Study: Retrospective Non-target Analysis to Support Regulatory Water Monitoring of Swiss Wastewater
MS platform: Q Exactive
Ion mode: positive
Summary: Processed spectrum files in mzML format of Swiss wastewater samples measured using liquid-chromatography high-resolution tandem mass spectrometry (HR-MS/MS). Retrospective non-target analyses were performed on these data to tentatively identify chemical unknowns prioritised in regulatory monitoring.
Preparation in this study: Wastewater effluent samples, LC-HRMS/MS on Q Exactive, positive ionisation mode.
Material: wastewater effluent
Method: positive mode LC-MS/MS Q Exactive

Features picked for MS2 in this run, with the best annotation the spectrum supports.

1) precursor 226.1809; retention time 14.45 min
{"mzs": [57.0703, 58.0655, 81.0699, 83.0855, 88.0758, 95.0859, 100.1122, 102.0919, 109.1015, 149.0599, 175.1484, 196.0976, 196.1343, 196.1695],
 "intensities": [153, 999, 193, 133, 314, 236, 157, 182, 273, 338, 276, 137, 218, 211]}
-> Composition C13H24NO2+; not identified further. Estimated probability 1.00.

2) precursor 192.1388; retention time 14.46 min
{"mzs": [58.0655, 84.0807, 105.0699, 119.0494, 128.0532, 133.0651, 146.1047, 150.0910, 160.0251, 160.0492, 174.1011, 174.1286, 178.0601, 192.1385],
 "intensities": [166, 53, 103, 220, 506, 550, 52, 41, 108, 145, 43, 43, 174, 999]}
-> Composition C12H18NO+; not identified further. Estimated probability 0.97.

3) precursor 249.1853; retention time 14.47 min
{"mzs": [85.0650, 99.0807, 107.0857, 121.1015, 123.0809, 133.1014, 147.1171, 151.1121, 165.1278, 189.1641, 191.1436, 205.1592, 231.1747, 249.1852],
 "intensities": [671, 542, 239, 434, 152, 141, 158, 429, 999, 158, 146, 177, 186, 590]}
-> Ion C16H25O2+, likely [M+H]+ of C16H24O2; structure open. Estimated probability 0.85.

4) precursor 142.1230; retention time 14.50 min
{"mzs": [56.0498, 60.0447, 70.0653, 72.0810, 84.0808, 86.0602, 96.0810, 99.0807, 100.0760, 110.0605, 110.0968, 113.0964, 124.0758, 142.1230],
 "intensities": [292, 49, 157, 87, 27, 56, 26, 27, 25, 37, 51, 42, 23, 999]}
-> Assigned ions: 86.0602 C4H8NO+, 72.0810 C4H10N+, 70.0653 C4H8N+, 56.0498 C3H6N+. Composition C8H16NO+; not identified further. Estimated probability 1.00.

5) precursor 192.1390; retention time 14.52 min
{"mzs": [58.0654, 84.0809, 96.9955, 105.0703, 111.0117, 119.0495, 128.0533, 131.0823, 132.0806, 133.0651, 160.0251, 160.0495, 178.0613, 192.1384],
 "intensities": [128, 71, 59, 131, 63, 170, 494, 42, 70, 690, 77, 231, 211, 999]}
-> Main product ions: 133.0651 C9H9O+, 132.0806 C9H10N+, 119.0495 C8H7O+, 105.0703 C8H9+, 84.0809 C5H10N+, 58.0654 C3H8N+. Composition C12H18NO+; not identified further. Estimated probability 0.97.

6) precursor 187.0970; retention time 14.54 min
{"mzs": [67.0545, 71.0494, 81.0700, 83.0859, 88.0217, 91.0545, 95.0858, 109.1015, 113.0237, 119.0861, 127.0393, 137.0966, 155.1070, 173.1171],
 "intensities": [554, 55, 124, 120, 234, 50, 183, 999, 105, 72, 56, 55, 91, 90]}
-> Main product ions: 109.1015 C8H13+, 95.0858 C7H11+, 67.0545 C5H7+. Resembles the [M+H]+ spectrum of FA 9:2 (m/z 155.1067); the precursor differs by +O2. Likely C9H14O4, observed as [M+H]+. Suggests two more oxygens. The formula is firmer than the structure.

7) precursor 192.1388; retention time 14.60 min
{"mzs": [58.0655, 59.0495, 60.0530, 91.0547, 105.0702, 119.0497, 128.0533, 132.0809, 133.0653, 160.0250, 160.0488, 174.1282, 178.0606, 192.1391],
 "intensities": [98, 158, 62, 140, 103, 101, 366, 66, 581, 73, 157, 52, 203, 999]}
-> Composition C12H18NO+; not identified further. Estimated probability 0.97.

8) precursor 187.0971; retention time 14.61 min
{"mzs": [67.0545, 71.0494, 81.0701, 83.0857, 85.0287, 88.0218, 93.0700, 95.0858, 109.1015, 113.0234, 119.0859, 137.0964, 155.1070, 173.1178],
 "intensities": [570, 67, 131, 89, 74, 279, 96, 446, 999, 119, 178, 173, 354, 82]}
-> Main product ions: 109.1015 C8H13+, 95.0858 C7H11+, 67.0545 C5H7+. Level 3: related to FA 9:2, with +O2 (+31.9898 Da). Likely C9H14O4, observed as [M+H]+. The formula is firmer than the structure.

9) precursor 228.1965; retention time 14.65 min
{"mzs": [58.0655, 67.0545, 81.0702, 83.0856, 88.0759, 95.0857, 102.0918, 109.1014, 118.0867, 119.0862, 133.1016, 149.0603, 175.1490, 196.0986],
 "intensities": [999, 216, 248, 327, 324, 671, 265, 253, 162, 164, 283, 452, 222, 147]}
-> Fragment formulas: 133.1016 C10H13+, 109.1014 C8H13+, 95.0857 C7H11+, 83.0856 C6H11+. Composition C13H26NO2+; not identified further. Estimated probability 1.00.

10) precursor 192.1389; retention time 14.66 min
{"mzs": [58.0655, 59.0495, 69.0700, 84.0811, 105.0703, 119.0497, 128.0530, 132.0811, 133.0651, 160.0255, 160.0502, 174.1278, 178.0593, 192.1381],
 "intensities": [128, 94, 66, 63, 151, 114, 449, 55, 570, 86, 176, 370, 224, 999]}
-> Composition C12H18NO+; not identified further. Estimated probability 0.97.

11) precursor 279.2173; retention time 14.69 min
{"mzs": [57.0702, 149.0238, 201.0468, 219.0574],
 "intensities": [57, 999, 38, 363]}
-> Not annotated.

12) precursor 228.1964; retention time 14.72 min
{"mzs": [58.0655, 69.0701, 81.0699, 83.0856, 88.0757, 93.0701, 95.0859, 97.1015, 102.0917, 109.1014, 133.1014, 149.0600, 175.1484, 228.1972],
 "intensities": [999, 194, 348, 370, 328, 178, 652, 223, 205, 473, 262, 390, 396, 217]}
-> Composition C13H26NO2+; not identified further. Estimated probability 1.00.

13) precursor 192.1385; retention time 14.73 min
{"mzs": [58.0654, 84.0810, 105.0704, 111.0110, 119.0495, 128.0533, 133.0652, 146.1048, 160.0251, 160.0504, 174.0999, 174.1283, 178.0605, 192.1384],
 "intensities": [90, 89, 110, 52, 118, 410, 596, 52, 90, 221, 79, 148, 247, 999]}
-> Composition C12H18NO+; not identified further. Estimated probability 0.97.

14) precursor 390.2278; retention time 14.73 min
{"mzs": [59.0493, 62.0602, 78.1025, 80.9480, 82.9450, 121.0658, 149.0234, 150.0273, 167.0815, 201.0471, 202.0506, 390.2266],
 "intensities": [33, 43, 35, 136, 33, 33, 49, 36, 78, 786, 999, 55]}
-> Unknown.

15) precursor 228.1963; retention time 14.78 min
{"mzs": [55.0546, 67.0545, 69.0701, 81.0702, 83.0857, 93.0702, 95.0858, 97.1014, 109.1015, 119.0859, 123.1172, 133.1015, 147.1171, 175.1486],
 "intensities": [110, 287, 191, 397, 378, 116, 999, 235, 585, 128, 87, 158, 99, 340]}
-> Main product ions: 109.1015 C8H13+, 95.0858 C7H11+, 83.0857 C6H11+, 81.0702 C6H9+. Composition C13H26NO2+; not identified further. Likely class: Fatty Acyls. Estimated probability 1.00.

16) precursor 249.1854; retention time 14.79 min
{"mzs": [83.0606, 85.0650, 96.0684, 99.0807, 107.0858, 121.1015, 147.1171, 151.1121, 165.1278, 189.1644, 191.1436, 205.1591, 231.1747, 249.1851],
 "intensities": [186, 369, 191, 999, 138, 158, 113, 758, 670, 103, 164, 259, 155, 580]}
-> Composition C16H25O2+; not identified further. Estimated probability 1.00.

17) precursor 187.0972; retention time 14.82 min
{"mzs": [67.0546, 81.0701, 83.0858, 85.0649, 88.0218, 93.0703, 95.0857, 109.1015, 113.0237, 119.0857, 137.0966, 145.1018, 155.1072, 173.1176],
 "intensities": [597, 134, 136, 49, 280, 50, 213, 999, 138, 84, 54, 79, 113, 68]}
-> Peaks explained: 109.1015 C8H13+, 95.0857 C7H11+, 67.0546 C5H7+. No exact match. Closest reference: FA 9:2 ([M+H]+ 155.1067), shifted by +31.9898 (+O2). Ion C9H15O4+, neutral C9H14O4. Suggests two more oxygens. The formula is firmer than the structure.

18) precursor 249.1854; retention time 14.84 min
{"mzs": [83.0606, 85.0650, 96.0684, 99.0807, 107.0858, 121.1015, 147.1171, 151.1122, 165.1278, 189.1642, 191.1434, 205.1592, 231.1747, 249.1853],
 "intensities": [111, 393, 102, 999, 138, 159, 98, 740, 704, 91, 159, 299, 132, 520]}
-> Ion C16H25O2+, likely [M+H]+ of C16H24O2; structure open. Estimated probability 0.85.

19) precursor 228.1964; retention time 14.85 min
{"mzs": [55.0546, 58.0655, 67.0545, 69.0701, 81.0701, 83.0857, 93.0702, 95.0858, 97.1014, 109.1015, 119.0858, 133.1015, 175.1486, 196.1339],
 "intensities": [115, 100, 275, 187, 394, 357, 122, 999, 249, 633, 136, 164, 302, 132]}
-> Composition C13H26NO2+; not identified further. Likely class: Fatty Acyls. Estimated probability 1.00.

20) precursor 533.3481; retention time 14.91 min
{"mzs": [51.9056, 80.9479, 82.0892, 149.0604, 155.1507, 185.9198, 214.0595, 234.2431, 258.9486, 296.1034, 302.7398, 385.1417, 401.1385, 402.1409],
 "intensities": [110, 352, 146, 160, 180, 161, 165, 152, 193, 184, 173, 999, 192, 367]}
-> No confident match or formula.

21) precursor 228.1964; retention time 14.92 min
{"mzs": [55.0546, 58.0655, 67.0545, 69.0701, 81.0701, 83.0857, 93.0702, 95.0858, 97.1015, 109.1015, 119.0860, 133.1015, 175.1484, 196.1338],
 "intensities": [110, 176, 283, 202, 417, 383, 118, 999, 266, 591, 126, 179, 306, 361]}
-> Composition C13H26NO2+; not identified further. Likely class: Fatty Acyls. Estimated probability 1.00.

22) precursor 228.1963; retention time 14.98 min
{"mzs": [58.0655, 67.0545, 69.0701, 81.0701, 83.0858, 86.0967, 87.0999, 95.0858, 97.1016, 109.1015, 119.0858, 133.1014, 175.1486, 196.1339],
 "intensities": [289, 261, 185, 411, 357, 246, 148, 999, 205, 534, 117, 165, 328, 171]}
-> Composition C13H26NO2+; not identified further. Estimated probability 1.00.

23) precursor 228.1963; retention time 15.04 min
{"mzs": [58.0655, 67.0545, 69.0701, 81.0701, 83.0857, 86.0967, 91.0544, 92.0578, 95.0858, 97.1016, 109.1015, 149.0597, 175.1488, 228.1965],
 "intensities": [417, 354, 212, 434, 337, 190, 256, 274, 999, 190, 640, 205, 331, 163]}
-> Composition C13H26NO2+; not identified further. Estimated probability 0.99.

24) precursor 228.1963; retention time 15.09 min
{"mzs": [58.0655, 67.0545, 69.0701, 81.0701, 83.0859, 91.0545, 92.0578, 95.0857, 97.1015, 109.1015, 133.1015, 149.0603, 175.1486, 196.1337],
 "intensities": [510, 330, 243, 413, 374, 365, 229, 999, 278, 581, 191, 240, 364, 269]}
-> Fragment formulas: 175.1486 C13H19+, 109.1015 C8H13+, 95.0857 C7H11+, 91.0545 C7H7+, 83.0859 C6H11+, 81.0701 C6H9+. Composition C13H26NO2+; not identified further. Estimated probability 1.00.

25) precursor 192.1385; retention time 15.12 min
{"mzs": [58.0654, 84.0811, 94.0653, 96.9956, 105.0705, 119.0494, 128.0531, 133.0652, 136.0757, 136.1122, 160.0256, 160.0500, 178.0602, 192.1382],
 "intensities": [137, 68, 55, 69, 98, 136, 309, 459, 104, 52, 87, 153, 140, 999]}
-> Peaks explained: 136.0757 C8H10NO+, 133.0652 C9H9O+, 119.0494 C8H7O+, 58.0654 C3H8N+. Composition C12H18NO+; not identified further. Estimated probability 0.97.

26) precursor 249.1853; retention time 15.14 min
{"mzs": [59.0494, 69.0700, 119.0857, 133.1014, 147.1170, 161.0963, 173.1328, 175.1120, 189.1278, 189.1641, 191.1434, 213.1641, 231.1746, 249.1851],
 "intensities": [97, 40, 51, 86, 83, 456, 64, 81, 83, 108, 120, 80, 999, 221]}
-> Ion C16H25O2+, likely [M+H]+ of C16H24O2; structure open. Estimated probability 0.96.
Ranked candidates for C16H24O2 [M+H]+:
- CC1=C2CC3CC(CO)C(C)C2(CC1=O)C3(C)C (13%)
- CCCC1CCC2=C(CCC3(C)C2=CCC3O)O1 (8%)
- CC1(C)CCCC2(C)C1=CC(=O)C1(C)OCCC21 (4%)
- not listed (75%)

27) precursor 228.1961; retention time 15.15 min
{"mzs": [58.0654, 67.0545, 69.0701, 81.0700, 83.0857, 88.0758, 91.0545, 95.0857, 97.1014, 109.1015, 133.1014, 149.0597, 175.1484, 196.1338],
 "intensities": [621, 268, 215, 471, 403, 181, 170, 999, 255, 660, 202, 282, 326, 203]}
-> Composition C13H26NO2+; not identified further. Estimated probability 1.00.

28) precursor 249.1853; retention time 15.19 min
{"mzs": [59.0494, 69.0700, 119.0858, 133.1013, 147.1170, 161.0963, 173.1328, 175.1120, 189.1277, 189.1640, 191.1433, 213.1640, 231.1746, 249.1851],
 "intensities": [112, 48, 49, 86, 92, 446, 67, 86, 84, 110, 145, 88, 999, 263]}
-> Peaks explained: 231.1746 C16H23O+, 191.1433 C13H19O+, 189.1640 C14H21+, 161.0963 C11H13O+, 147.1170 C11H15+, 59.0494 C3H7O+. Ion C16H25O2+, likely [M+H]+ of C16H24O2; structure open. Estimated probability 0.96.
Ranked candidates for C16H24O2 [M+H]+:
- CC1=C2CC3CC(CO)C(C)C2(CC1=O)C3(C)C (13%)
- CCCC1CCC2=C(CCC3(C)C2=CCC3O)O1 (8%)
- CC1(C)CCCC2(C)C1=CC(=O)C1(C)OCCC21 (4%)
- not listed (75%)

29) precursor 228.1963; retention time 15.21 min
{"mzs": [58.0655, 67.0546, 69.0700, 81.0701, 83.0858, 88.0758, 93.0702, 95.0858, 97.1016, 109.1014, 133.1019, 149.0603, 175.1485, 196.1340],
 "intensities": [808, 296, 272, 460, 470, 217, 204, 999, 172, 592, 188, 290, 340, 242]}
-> Composition C13H26NO2+; not identified further. Estimated probability 1.00.

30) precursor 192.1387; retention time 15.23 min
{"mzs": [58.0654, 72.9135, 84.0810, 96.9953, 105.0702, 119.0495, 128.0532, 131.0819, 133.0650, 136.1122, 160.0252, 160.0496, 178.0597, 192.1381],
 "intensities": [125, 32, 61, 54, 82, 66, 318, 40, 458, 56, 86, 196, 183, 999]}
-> Composition C12H18NO+; not identified further. Estimated probability 0.97.

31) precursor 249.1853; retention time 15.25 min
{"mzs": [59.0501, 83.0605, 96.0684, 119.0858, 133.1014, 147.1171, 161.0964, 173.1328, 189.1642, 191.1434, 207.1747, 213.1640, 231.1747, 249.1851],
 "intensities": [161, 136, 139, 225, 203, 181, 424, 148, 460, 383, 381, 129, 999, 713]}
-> Ion C16H25O2+, likely [M+H]+ of C16H24O2; structure open. Estimated probability 0.77.

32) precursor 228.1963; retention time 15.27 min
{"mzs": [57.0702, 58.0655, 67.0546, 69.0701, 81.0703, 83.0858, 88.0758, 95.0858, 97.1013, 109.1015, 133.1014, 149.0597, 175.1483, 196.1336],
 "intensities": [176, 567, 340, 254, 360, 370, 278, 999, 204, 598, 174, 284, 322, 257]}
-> Composition C13H26NO2+; not identified further. Estimated probability 1.00.

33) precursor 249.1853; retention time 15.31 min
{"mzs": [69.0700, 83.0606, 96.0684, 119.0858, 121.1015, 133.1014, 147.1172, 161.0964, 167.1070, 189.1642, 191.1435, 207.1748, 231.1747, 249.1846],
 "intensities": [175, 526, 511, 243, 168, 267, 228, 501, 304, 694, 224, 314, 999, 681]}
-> Composition C16H25O2+; not identified further. Estimated probability 1.00.
